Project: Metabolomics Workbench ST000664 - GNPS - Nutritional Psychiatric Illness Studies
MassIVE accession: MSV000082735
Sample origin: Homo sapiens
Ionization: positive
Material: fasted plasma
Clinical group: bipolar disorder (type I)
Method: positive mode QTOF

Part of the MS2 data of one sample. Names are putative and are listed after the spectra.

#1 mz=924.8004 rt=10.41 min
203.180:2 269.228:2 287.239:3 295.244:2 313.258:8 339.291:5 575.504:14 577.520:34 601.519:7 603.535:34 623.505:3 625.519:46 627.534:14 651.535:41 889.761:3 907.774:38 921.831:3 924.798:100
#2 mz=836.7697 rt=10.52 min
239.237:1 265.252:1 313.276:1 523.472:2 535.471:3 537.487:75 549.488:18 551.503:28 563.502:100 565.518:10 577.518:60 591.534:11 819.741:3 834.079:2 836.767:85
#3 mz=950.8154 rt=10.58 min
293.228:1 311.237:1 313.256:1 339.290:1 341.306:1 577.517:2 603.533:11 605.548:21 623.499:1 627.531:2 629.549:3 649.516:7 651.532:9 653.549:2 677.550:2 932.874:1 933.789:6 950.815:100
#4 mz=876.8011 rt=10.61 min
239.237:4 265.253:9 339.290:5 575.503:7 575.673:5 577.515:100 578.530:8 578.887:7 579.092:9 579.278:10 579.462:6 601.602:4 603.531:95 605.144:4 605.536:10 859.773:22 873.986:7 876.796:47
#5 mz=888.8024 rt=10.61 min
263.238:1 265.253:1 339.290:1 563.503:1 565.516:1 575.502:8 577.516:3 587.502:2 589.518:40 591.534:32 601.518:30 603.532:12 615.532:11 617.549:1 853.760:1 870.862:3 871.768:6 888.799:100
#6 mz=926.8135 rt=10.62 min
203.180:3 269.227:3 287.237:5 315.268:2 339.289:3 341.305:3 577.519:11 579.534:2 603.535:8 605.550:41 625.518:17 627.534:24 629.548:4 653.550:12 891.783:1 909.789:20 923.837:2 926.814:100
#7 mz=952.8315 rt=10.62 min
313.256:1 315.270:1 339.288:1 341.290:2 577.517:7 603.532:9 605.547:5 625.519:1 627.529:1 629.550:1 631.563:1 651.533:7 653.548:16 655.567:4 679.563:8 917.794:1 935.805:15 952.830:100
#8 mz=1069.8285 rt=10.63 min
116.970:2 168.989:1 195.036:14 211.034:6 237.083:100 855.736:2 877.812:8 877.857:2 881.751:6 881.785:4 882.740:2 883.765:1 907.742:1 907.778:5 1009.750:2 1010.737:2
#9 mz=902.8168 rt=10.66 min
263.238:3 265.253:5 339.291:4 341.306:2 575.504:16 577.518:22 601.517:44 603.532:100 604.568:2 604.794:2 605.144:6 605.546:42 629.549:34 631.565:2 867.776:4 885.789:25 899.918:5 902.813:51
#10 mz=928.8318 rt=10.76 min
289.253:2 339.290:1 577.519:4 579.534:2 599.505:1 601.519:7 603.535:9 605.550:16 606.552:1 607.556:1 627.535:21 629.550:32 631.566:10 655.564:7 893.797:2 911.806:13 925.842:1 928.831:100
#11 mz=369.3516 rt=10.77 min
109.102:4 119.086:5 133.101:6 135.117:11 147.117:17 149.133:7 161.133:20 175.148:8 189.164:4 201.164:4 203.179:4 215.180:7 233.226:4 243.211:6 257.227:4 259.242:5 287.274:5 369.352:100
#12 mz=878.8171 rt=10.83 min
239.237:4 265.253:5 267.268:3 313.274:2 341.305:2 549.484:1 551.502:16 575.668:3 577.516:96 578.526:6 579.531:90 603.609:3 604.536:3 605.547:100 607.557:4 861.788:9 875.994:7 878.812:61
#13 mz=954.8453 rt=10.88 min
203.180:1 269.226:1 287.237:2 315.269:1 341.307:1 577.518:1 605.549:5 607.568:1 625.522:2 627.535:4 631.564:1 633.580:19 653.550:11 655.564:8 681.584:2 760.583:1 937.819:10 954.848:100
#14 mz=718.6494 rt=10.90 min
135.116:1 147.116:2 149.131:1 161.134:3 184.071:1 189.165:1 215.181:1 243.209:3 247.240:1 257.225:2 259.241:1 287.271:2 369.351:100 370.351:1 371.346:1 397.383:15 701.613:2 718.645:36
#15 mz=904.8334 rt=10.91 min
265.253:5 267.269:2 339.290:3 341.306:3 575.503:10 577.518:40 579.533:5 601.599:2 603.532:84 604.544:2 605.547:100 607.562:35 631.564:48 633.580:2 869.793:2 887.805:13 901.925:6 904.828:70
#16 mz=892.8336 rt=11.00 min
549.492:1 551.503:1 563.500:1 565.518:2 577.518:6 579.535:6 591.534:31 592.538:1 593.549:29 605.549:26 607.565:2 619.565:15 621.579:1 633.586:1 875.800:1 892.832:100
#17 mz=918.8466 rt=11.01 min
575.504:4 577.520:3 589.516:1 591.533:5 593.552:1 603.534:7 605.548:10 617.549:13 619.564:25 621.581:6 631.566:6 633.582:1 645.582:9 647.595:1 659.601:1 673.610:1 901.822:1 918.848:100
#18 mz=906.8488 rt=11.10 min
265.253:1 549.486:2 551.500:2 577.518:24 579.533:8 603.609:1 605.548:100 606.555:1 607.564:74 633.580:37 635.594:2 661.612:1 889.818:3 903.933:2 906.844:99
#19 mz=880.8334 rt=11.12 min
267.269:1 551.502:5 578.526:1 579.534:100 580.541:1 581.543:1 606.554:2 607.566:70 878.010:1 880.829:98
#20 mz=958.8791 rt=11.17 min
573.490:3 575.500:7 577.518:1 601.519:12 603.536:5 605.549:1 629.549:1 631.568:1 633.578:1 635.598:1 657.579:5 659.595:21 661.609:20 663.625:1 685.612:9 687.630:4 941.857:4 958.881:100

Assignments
1 (924.8004): [M+NH4]+ of TG 56:6, C59H102O6 (rule-based lipid annotation).
Peak assignments: m/z 924.798 precursor; m/z 907.774 C59H103O6+; m/z 651.535 C43H71O4+; m/z 627.534 C41H71O4+; m/z 625.519 C41H69O4+; m/z 623.505 C41H67O4+; m/z 603.535 C39H71O4+; m/z 601.519 C39H69O4+; m/z 577.520 C37H69O4+; m/z 575.504 C37H67O4+; m/z 339.291 C21H39O3+; m/z 295.244 C22H31+; m/z 287.239 C20H31O+; m/z 269.228 C20H29+; m/z 203.180 C15H23+
2 (836.7697): Level 3: TG 49:1 | C52H98O6 | [M+NH4]+. Only the total of carbons and double bonds is known.
Peak assignments: m/z 836.767 precursor; m/z 591.534 C38H71O4+; m/z 577.518 C37H69O4+; m/z 565.518 C36H69O4+; m/z 563.502 C36H67O4+; m/z 551.503 C35H67O4+; m/z 549.488 C35H65O4+; m/z 537.487 C34H65O4+
3 (950.8154): [M+NH4]+ of TG 58:7, C61H104O6 (rule-based lipid annotation). Sum composition; the individual chains are not resolved.
Peak assignments: m/z 950.815 precursor; m/z 933.789 C61H105O6+; m/z 677.550 C45H73O4+; m/z 653.549 C43H73O4+; m/z 629.549 C41H73O4+; m/z 605.548 C39H73O4+; m/z 603.533 C39H71O4+; m/z 577.517 C37H69O4+; m/z 341.306 C21H41O3+; m/z 311.237 C22H31O+
4 (876.8011): triacylglycerol; TG 52:2; C55H102O6; [M+NH4]+. Sum composition; the individual chains are not resolved.
Peak assignments: m/z 876.796 precursor; m/z 859.773 C55H103O6+; m/z 579.462 C35H63O6+; m/z 575.503 C37H67O4+; m/z 339.290 C21H39O3+; m/z 265.253 C18H33O+
5 (888.8024): triacylglycerol; TG 53:3; C56H102O6; [M+NH4]+. Only the total of carbons and double bonds is known.
Peak assignments: m/z 888.799 precursor; m/z 615.532 C40H71O4+; m/z 601.518 C39H69O4+; m/z 591.534 C38H71O4+; m/z 589.518 C38H69O4+; m/z 587.502 C38H67O4+; m/z 575.502 C37H67O4+
6 (926.8135): [M+NH4]+ of TG 56:5, C59H104O6 (rule-based lipid annotation).
Peak assignments: m/z 926.814 precursor; m/z 909.789 C59H105O6+; m/z 653.550 C43H73O4+; m/z 627.534 C41H71O4+; m/z 625.518 C41H69O4+; m/z 605.550 C39H73O4+; m/z 603.535 C39H71O4+; m/z 579.534 C37H71O4+; m/z 577.519 C37H69O4+; m/z 341.305 C21H41O3+; m/z 339.289 C21H39O3+; m/z 287.237 C20H31O+; m/z 269.227 C20H29+; m/z 203.180 C15H23+
7 (952.8315): triacylglycerol; TG 58:6; C61H106O6; [M+NH4]+. Sum composition; the individual chains are not resolved.
Peak assignments: m/z 952.830 precursor; m/z 935.805 C61H107O6+; m/z 917.794 C61H105O5+; m/z 655.567 C43H75O4+; m/z 653.548 C43H73O4+; m/z 651.533 C43H71O4+; m/z 629.550 C41H73O4+; m/z 625.519 C41H69O4+; m/z 339.288 C21H39O3+; m/z 315.270 C22H35O+
8 (1069.8285): Not annotated.
9 (902.8168): triacylglycerol; TG 54:3; C57H104O6; [M+NH4]+.
Peak assignments: m/z 902.813 precursor; m/z 885.789 C57H105O6+; m/z 629.549 C41H73O4+; m/z 601.517 C39H69O4+; m/z 577.518 C37H69O4+; m/z 575.504 C37H67O4+; m/z 339.291 C21H39O3+; m/z 265.253 C18H33O+
10 (928.8318): triacylglycerol; TG 56:4; C59H106O6; [M+NH4]+.
Peak assignments: m/z 928.831 precursor; m/z 911.806 C59H107O6+; m/z 893.797 C59H105O5+; m/z 655.564 C43H75O4+; m/z 631.566 C41H75O4+; m/z 629.550 C41H73O4+; m/z 627.535 C41H71O4+; m/z 605.550 C39H73O4+; m/z 603.535 C39H71O4+; m/z 601.519 C39H69O4+; m/z 599.505 C39H67O4+; m/z 579.534 C37H71O4+; m/z 577.519 C37H69O4+; m/z 289.253 C20H33O+
11 (369.3516): Composition C27H45+; not identified further.
Peak assignments: m/z 369.352 precursor; m/z 287.274 C21H35+; m/z 259.242 C19H31+; m/z 257.227 C19H29+; m/z 243.211 C18H27+; m/z 233.226 C17H29+; m/z 215.180 C16H23+; m/z 203.179 C15H23+; m/z 201.164 C15H21+; m/z 189.164 C14H21+; m/z 175.148 C13H19+; m/z 161.133 C12H17+; m/z 149.133 C11H17+; m/z 147.117 C11H15+; m/z 135.117 C10H15+; m/z 133.101 C10H13+; m/z 119.086 C9H11+; m/z 109.102 C8H13+
12 (878.8171): triacylglycerol; TG 52:1; C55H104O6; [M+NH4]+. Sum composition; the individual chains are not resolved.
Peak assignments: m/z 878.812 precursor; m/z 861.788 C55H105O6+; m/z 551.502 C35H67O4+; m/z 265.253 C18H33O+
13 (954.8453): triacylglycerol; TG 58:5; C61H108O6; [M+NH4]+. Sum composition; the individual chains are not resolved.
Peak assignments: m/z 954.848 precursor; m/z 937.819 C61H109O6+; m/z 681.584 C45H77O4+; m/z 655.564 C43H75O4+; m/z 653.550 C43H73O4+; m/z 633.580 C41H77O4+; m/z 631.564 C41H75O4+; m/z 627.535 C41H71O4+; m/z 625.522 C41H69O4+; m/z 607.568 C39H75O4+; m/z 605.549 C39H73O4+; m/z 577.518 C37H69O4+; m/z 341.307 C21H41O3+; m/z 315.269 C22H35O+; m/z 287.237 C20H31O+; m/z 269.226 C20H29+; m/z 203.180 C15H23+
14 (718.6494): Fragments are those of a cholesteryl ester. Mass fits CE 22:4, C49H80O2, as [M+NH4]+.
Peak assignments: m/z 718.645 precursor; m/z 397.383 C29H49+; m/z 369.351 C27H45+
15 (904.8334): triacylglycerol; TG 54:2; C57H106O6; [M+NH4]+.
Peak assignments: m/z 904.828 precursor; m/z 887.805 C57H107O6+; m/z 631.564 C41H75O4+; m/z 579.533 C37H71O4+; m/z 577.518 C37H69O4+; m/z 575.503 C37H67O4+; m/z 265.253 C18H33O+
16 (892.8336): triacylglycerol; TG 53:1; C56H106O6; [M+NH4]+. Only the total of carbons and double bonds is known.
Peak assignments: m/z 892.832 precursor; m/z 619.565 C40H75O4+; m/z 607.565 C39H75O4+; m/z 605.549 C39H73O4+; m/z 593.549 C38H73O4+; m/z 591.534 C38H71O4+; m/z 579.535 C37H71O4+; m/z 577.518 C37H69O4+; m/z 565.518 C36H69O4+
17 (918.8466): Lipid: TG 55:2 (C58H108O6, [M+NH4]+).
Peak assignments: m/z 918.848 precursor; m/z 901.822 C58H109O6+; m/z 647.595 C42H79O4+; m/z 645.582 C42H77O4+; m/z 633.582 C41H77O4+; m/z 631.566 C41H75O4+; m/z 621.581 C40H77O4+; m/z 619.564 C40H75O4+; m/z 617.549 C40H73O4+; m/z 605.548 C39H73O4+; m/z 603.534 C39H71O4+; m/z 591.533 C38H71O4+; m/z 577.520 C37H69O4+; m/z 575.504 C37H67O4+
18 (906.8488): triacylglycerol; TG 54:1; C57H108O6; [M+NH4]+. Only the total of carbons and double bonds is known.
Peak assignments: m/z 906.844 precursor; m/z 633.580 C41H77O4+; m/z 607.564 C39H75O4+; m/z 605.548 C39H73O4+; m/z 579.533 C37H71O4+; m/z 577.518 C37H69O4+
19 (880.8334): triacylglycerol; TG 52:0; C55H106O6; [M+NH4]+. Sum composition; the individual chains are not resolved.
Peak assignments: m/z 880.829 precursor; m/z 607.566 C39H75O4+; m/z 579.534 C37H71O4+; m/z 551.502 C35H67O4+
20 (958.8791): triacylglycerol; TG 58:3; C61H112O6; [M+NH4]+. Sum composition; the individual chains are not resolved.
Peak assignments: m/z 958.881 precursor; m/z 941.857 C61H113O6+; m/z 687.630 C45H83O4+; m/z 685.612 C45H81O4+; m/z 659.595 C43H79O4+; m/z 635.598 C41H79O4+; m/z 631.568 C41H75O4+; m/z 629.549 C41H73O4+; m/z 603.536 C39H71O4+; m/z 601.519 C39H69O4+; m/z 577.518 C37H69O4+; m/z 573.490 C37H65O4+
